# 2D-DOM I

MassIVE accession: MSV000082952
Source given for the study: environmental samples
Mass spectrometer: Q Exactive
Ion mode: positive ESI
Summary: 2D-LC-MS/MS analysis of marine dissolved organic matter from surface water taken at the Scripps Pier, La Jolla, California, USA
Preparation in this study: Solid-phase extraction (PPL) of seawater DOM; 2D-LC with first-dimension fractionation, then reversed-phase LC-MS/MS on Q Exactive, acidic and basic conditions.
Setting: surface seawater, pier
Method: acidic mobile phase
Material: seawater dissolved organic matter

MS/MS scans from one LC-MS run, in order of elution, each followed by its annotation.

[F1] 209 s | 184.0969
15-100% at m/z 110.0605 [C6H8NO+ loss of C3H6O2]	124.0760 [C7H10NO+ loss of C2H4O2]	142.0865 [C7H12NO2+ loss of C2H2O]	152.0707 [C8H10NO2+ loss of CH4O]	184.0969 [C9H14NO3+ (precursor)].
0-15% at m/z 96.0814 [C6H10N+ loss of C3H4O3]	106.0654 [C7H8N+ loss of C2H6O3]	113.9642	125.0599 [C7H9O2+ loss of C2H5NO]	134.0602 [C8H8NO+ loss of CH6O2]	166.0850.
Call: Likely formula C9H13NO3 ([M+H]+, ion C9H14NO3+). Estimated probability 0.81.

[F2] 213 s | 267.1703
15-100% at m/z 179.1181 [C10H15N2O+ loss of C4H8O2]	205.1700 [C13H21N2+ loss of CH2O3]	231.1498 [C14H19N2O+ loss of 2 H2O]	249.1597 [C14H21N2O2+ loss of H2O]	267.1706 [C14H23N2O3+ (precursor)].
0-15% at m/z 85.0288 [C4H5O2+ loss of C10H18N2O]	89.0603	109.0649 [C7H9O+ loss of C7H14N2O2]	124.0760 [C7H10NO+ loss of C7H13NO2]	133.0860	138.0916 [C8H12NO+ loss of C6H11NO2]	140.0470	151.1227 [C9H15N2+ loss of C5H8O3]	152.0711 [C8H10NO2+ loss of C6H13NO]	162.0921 [C10H12NO+ loss of C4H11NO2]	188.1306	203.1059	203.1543 [C13H19N2+ loss of CH2O2 + H2O]	206.1539 [C13H20NO+ loss of CH3NO2]	207.1139 [C11H15N2O2+ loss of C3H8O]	208.0965 [C11H14NO3+ loss of C3H9N]	217.1338 [C13H17N2O+ loss of CH6O2]	221.1657 [C13H21N2O+ loss of CH2O2]	222.1135 [C12H16NO3+ loss of C2H7N]	223.1808 [C13H23N2O+ loss of CO2]	225.1234 [C11H17N2O3+ loss of C3H6]	235.1077	235.1443 [C13H19N2O2+ loss of CH4O]	249.1251	250.1079.
Call: Composition C14H23N2O3+; not identified further. Estimated probability 0.99.

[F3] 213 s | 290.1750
15-100% at m/z 290.1758 [C17H24NO3+ (precursor)].
0-15% at m/z 83.0499 [C5H7O+]	99.0446 [C5H7O2+ loss of C12H17NO]	109.0652 [C7H9O+ loss of C10H15NO2]	121.1017 [C9H13+ loss of C8H11NO3]	123.0809 [C8H11O+ loss of C9H13NO2]	127.0753 [C7H11O2+ loss of C10H13NO]	135.0808 [C9H11O+ loss of C8H13NO2]	139.0760 [C8H11O2+ loss of C9H13NO]	142.0329	144.0807 [C10H10N+ loss of C7H14O3]	146.0970 [C10H12N+ loss of C7H12O3]	153.0910 [C9H13O2+ loss of C8H11NO]	159.0806 [C11H11O+ loss of C6H13NO2]	169.0869 [C9H13O3+ loss of C8H11N]	172.1131 [C12H14N+ loss of C5H10O3]	174.1271 [C12H16N+ loss of C5H8O3]	195.1022 [C11H15O3+ loss of C6H9N]	200.1072 [C13H14NO+ loss of C4H10O2]	209.1185 [C12H17O3+ loss of C5H7N]	212.1439 [C15H18N+ loss of C2H6O3]	219.1019 [C13H15O3+ loss of C4H9N]	230.1170	237.0778	237.1125	244.1696 [C16H22NO+ loss of CH2O2]	246.1862 [C16H24NO+ loss of CO2]	254.1546 [C17H20NO+ loss of 2 H2O]	255.0856	255.1220	257.1280	258.0897	258.1339	272.1335	272.1655 [C17H22NO2+ loss of H2O]	273.1253.
Call: Composition C17H24NO3+; not identified further. Estimated probability 0.96.
